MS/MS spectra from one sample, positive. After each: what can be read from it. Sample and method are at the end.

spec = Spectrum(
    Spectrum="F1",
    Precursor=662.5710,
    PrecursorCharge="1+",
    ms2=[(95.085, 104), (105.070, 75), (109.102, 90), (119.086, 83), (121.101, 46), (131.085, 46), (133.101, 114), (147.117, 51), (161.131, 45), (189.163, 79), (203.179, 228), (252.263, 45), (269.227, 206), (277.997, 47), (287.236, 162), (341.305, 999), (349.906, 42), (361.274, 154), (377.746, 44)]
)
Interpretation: C41H72O5, [M+NH4]+: DG 18:0_20:4 or an isomer (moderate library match). Compound class: diacylglycerol. RT = 3638 s.
Fragment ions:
- m/z 95.085 C7H11+
- m/z 105.070 C8H9+
- m/z 109.102 C8H13+
- m/z 119.086 C9H11+
- m/z 121.101 C9H13+
- m/z 131.085 C10H11+
- m/z 133.101 C10H13+
- m/z 147.117 C11H15+
- m/z 203.179 C15H23+
- m/z 269.227 C20H29+
- m/z 287.236 C20H31O+
- m/z 341.305 C21H41O3+
- m/z 361.274 C23H37O3+

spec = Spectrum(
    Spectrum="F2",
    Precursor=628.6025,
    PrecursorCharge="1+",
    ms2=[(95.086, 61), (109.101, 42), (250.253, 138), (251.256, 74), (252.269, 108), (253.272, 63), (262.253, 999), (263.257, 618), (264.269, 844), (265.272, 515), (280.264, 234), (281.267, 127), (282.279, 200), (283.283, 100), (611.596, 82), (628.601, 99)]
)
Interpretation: Level 3: Cer 42:3;O2 | C42H79NO3 | [M+H-H2O]+. RT = 3662 s.
Fragment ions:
- m/z 95.086 C7H11+
- m/z 109.101 C8H13+
- m/z 250.253 C17H32N+
- m/z 252.269 C17H34N+
- m/z 262.253 C18H32N+
- m/z 264.269 C18H34N+
- m/z 280.264 C18H34NO+
- m/z 282.279 C18H36NO+
- m/z 628.601 C42H78NO2+ precursor

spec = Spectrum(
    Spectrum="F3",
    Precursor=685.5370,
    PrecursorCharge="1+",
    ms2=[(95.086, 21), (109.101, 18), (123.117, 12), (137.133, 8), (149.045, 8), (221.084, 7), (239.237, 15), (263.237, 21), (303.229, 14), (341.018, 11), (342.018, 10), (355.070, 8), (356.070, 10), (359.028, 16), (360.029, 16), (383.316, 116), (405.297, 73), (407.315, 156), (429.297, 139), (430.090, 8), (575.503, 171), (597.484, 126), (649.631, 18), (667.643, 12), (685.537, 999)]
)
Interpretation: Likely formula C41H74O6 ([M+Na]+, ion C41H74NaO6+). Likely class: Glycerolipids. RT = 3759 s.
Fragment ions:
- m/z 95.086 C7H11+
- m/z 109.101 C8H13+
- m/z 123.117 C9H15+
- m/z 137.133 C10H17+
- m/z 149.045 C5H9O5+
- m/z 239.237 C16H31O+
- m/z 263.237 C18H31O+
- m/z 303.229 C18H32NaO2+
- m/z 383.316 C23H43O4+
- m/z 405.297 C23H42NaO4+
- m/z 407.315 C25H43O4+
- m/z 429.297 C25H42NaO4+
- m/z 597.484 C37H66NaO4+ (C4H8O2 lost)
- m/z 685.537 C41H74NaO6+ precursor

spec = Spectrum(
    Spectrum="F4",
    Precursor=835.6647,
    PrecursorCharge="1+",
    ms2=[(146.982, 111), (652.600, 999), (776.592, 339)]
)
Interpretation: [M+Na]+ of SM 42:2;O2, C47H93N2O6P. RT = 3833 s.
Fragment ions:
- m/z 146.982 C2H5NaO4P+
- m/z 776.592 C44H84NNaO6P+ (C3H9N lost)

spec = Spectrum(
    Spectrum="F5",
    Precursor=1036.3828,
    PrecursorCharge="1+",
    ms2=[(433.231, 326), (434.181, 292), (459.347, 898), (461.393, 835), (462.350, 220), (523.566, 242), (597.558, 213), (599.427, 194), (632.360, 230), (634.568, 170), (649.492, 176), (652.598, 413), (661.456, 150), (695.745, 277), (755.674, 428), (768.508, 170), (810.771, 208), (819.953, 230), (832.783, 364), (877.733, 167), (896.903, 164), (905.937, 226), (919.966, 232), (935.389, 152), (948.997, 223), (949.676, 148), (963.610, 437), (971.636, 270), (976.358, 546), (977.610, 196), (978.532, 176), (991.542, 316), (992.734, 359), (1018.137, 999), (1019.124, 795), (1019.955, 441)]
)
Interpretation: Unknown. RT = 3747 s

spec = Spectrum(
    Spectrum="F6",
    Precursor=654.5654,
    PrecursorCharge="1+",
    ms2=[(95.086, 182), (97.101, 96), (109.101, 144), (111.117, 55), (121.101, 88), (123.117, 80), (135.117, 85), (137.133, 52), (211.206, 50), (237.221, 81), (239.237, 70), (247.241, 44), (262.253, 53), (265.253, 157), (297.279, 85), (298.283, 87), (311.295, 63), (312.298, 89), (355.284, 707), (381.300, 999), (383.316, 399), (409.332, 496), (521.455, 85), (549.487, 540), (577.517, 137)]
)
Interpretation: Level 3: TG 36:1 | C39H72O6 | [M+NH4]+. RT = 3718 s.
Fragment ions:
- m/z 95.086 C7H11+
- m/z 97.101 C7H13+
- m/z 109.101 C8H13+
- m/z 111.117 C8H15+
- m/z 121.101 C9H13+
- m/z 123.117 C9H15+
- m/z 135.117 C10H15+
- m/z 137.133 C10H17+
- m/z 211.206 C14H27O+
- m/z 237.221 C16H29O+
- m/z 239.237 C16H31O+
- m/z 247.241 C18H31+
- m/z 262.253 C18H32N+
- m/z 265.253 C18H33O+
- m/z 297.279 C19H37O2+
- m/z 311.295 C20H39O2+
- m/z 355.284 C21H39O4+
- m/z 381.300 C23H41O4+
- m/z 383.316 C23H43O4+
- m/z 409.332 C25H45O4+
- m/z 521.455 C33H61O4+
- m/z 549.487 C35H65O4+
- m/z 577.517 C37H69O4+ (C2H7NO2 lost)

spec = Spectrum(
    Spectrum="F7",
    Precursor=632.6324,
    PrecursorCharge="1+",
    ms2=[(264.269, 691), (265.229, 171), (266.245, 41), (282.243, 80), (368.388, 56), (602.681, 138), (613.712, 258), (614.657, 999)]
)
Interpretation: Level 3: Cer 18:1;O2/24:0 | C42H83NO3 | [M+H-H2O]+. RT = 3767 s.
Fragment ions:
- m/z 264.269 C18H34N+
- m/z 282.243 C17H32NO2+
- m/z 368.388 C24H50NO+

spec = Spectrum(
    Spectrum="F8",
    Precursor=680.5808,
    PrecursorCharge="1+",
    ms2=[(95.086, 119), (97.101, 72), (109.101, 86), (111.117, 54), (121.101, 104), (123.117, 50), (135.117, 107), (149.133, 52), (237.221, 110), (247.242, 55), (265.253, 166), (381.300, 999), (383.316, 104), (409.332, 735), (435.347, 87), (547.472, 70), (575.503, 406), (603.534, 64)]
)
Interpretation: Lipid: TG 38:2 (C41H74O6, [M+NH4]+). Only the total of carbons and double bonds is known. RT = 3741 s.
Fragment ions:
- m/z 95.086 C7H11+
- m/z 97.101 C7H13+
- m/z 109.101 C8H13+
- m/z 111.117 C8H15+
- m/z 121.101 C9H13+
- m/z 123.117 C9H15+
- m/z 135.117 C10H15+
- m/z 149.133 C11H17+
- m/z 237.221 C16H29O+
- m/z 247.242 C18H31+
- m/z 265.253 C18H33O+
- m/z 381.300 C23H41O4+
- m/z 383.316 C23H43O4+
- m/z 409.332 C25H45O4+
- m/z 435.347 C27H47O4+
- m/z 547.472 C35H63O4+
- m/z 575.503 C37H67O4+
- m/z 603.534 C39H71O4+ (C2H7NO2 lost)

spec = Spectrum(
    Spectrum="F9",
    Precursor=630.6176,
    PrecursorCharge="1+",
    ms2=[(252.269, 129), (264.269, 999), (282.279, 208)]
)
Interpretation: Likely formula C42H81NO3 ([M+H-H2O]+, ion C42H80NO2+). Likely class: Sphingolipids. RT = 3771 s.
Fragment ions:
- m/z 252.269 C17H34N+
- m/z 264.269 C18H34N+
- m/z 282.279 C18H36NO+

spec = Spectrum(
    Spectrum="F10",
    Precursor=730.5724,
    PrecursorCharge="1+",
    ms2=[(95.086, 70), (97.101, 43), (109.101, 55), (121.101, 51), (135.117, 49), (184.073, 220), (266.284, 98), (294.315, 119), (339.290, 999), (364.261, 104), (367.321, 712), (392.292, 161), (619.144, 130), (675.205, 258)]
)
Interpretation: The ion is C41H81NO7P+. Likely class: Glycerophospholipids. RT = 3709 s.
Fragment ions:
- m/z 95.086 C7H11+
- m/z 97.101 C7H13+
- m/z 109.101 C8H13+
- m/z 121.101 C9H13+
- m/z 135.117 C10H15+
- m/z 184.073 C5H15NO4P+
- m/z 266.284 C18H36N+
- m/z 294.315 C20H40N+
- m/z 339.290 C21H39O3+
- m/z 364.261 C18H39NO4P+
- m/z 367.321 C23H43O3+
- m/z 392.292 C20H43NO4P+

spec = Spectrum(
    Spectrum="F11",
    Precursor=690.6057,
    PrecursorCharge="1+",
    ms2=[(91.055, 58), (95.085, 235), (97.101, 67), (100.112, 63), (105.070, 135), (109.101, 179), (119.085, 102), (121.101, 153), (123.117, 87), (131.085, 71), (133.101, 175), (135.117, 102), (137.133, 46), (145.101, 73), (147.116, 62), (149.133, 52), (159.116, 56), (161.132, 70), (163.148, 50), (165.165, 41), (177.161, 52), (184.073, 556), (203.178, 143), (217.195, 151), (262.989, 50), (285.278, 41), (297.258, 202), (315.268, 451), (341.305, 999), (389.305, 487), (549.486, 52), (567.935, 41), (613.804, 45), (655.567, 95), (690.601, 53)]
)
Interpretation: DG 18:0_22:4, C43H76O5, [M+NH4]+; diacylglycerol by its class-specific fragments. RT = 3745 s.
Fragment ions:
- m/z 91.055 C7H7+
- m/z 95.085 C7H11+
- m/z 97.101 C7H13+
- m/z 100.112 C6H14N+
- m/z 105.070 C8H9+
- m/z 109.101 C8H13+
- m/z 119.085 C9H11+
- m/z 121.101 C9H13+
- m/z 123.117 C9H15+
- m/z 131.085 C10H11+
- m/z 133.101 C10H13+
- m/z 135.117 C10H15+
- m/z 137.133 C10H17+
- m/z 145.101 C11H13+
- m/z 147.116 C11H15+
- m/z 149.133 C11H17+
- m/z 159.116 C12H15+
- m/z 161.132 C12H17+
- m/z 163.148 C12H19+
- m/z 217.195 C16H25+
- m/z 285.278 C18H37O2+
- m/z 297.258 C22H33+
- m/z 315.268 C22H35O+
- m/z 341.305 C21H41O3+
- m/z 389.305 C25H41O3+
- m/z 549.486 C35H65O4+
- m/z 655.567 C43H75O4+ (H2O + NH3 lost)
- m/z 690.601 C43H80NO5+ precursor

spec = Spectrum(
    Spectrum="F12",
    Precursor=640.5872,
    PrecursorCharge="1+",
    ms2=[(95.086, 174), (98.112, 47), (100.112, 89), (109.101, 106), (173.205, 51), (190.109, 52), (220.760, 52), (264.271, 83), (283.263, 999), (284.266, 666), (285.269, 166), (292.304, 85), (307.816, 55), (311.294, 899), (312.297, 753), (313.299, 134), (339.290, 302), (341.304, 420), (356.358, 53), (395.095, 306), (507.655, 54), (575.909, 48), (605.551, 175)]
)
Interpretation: [M+NH4]+ of DG 18:0_18:1, C39H74O5 (rule-based lipid annotation). RT = 3751 s.
Fragment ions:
- m/z 95.086 C7H11+
- m/z 100.112 C6H14N+
- m/z 109.101 C8H13+
- m/z 283.263 C18H35O2+
- m/z 311.294 C20H39O2+
- m/z 339.290 C21H39O3+
- m/z 341.304 C21H41O3+
- m/z 605.551 C39H73O4+ (H2O + NH3 lost)

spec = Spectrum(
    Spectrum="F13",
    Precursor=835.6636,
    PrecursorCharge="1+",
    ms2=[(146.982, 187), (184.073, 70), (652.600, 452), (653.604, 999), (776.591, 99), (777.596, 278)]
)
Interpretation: [M+Na]+ of SM 42:2;O2, C47H93N2O6P. RT = 3815 s.
Fragment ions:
- m/z 146.982 C2H5NaO4P+
- m/z 652.600 C42H79NNaO2+
- m/z 776.591 C44H84NNaO6P+ (C3H9N lost)

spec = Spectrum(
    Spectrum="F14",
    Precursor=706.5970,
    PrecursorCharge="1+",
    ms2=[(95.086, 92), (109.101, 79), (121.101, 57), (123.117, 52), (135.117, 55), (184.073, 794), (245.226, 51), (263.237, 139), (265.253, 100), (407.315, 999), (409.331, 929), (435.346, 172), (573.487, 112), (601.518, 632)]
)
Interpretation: Lipid: TG 40:3 (C43H76O6, [M+NH4]+). RT = 3764 s.
Fragment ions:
- m/z 95.086 C7H11+
- m/z 109.101 C8H13+
- m/z 121.101 C9H13+
- m/z 123.117 C9H15+
- m/z 135.117 C10H15+
- m/z 245.226 C18H29+
- m/z 263.237 C18H31O+
- m/z 265.253 C18H33O+
- m/z 407.315 C25H43O4+
- m/z 409.331 C25H45O4+
- m/z 435.346 C27H47O4+
- m/z 573.487 C37H65O4+
- m/z 601.518 C39H69O4+

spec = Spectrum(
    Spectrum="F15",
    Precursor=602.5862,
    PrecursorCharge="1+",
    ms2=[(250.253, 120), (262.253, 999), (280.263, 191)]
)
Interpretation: The ion is C40H76NO2+. Likely class: Fatty Acyls. RT = 3670 s.
Fragment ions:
- m/z 250.253 C17H32N+
- m/z 262.253 C18H32N+
- m/z 280.263 C18H34NO+

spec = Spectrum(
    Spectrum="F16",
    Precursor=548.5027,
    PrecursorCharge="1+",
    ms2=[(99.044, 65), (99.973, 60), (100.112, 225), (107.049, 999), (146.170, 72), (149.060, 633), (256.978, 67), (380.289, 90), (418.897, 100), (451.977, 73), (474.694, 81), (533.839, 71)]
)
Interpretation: The ion is C35H66NO3+. RT = 3652 s.
Fragment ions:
- m/z 99.044 C5H7O2+
- m/z 107.049 C7H7O+
- m/z 149.060 C9H9O2+

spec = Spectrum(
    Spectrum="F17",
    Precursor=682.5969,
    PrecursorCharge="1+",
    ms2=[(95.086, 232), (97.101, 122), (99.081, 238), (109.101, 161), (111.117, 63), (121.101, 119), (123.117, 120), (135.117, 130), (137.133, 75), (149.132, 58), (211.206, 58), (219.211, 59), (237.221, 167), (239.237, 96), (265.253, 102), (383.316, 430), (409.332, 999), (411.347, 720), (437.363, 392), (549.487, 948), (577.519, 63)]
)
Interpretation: Level 3: TG 38:1 | C41H76O6 | [M+NH4]+. RT = 3836 s.
Fragment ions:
- m/z 95.086 C7H11+
- m/z 97.101 C7H13+
- m/z 99.081 C6H11O+
- m/z 109.101 C8H13+
- m/z 111.117 C8H15+
- m/z 121.101 C9H13+
- m/z 123.117 C9H15+
- m/z 135.117 C10H15+
- m/z 137.133 C10H17+
- m/z 149.132 C11H17+
- m/z 211.206 C14H27O+
- m/z 219.211 C16H27+
- m/z 237.221 C16H29O+
- m/z 239.237 C16H31O+
- m/z 265.253 C18H33O+
- m/z 383.316 C23H43O4+
- m/z 409.332 C25H45O4+
- m/z 411.347 C25H47O4+
- m/z 437.363 C27H49O4+
- m/z 549.487 C35H65O4+
- m/z 577.519 C37H69O4+

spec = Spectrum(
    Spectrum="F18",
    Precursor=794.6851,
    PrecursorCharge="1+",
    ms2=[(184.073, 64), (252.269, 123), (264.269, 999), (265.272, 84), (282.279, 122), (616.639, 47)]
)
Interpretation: Likely formula C48H93NO8 ([M+H-H2O]+, ion C48H92NO7+). Likely class: Sphingolipids. RT = 3758 s.
Fragment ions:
- m/z 252.269 C17H34N+
- m/z 264.269 C18H34N+
- m/z 282.279 C18H36NO+
- m/z 616.639 C42H82NO+

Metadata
Organism or sample type: Mus musculus
Instrument: LTQ Orbitrap Velos Pro
Method: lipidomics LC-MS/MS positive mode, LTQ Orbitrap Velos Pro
Treatment: mock inoculation (PBS)
Material: lung
Time: 1 days
Project: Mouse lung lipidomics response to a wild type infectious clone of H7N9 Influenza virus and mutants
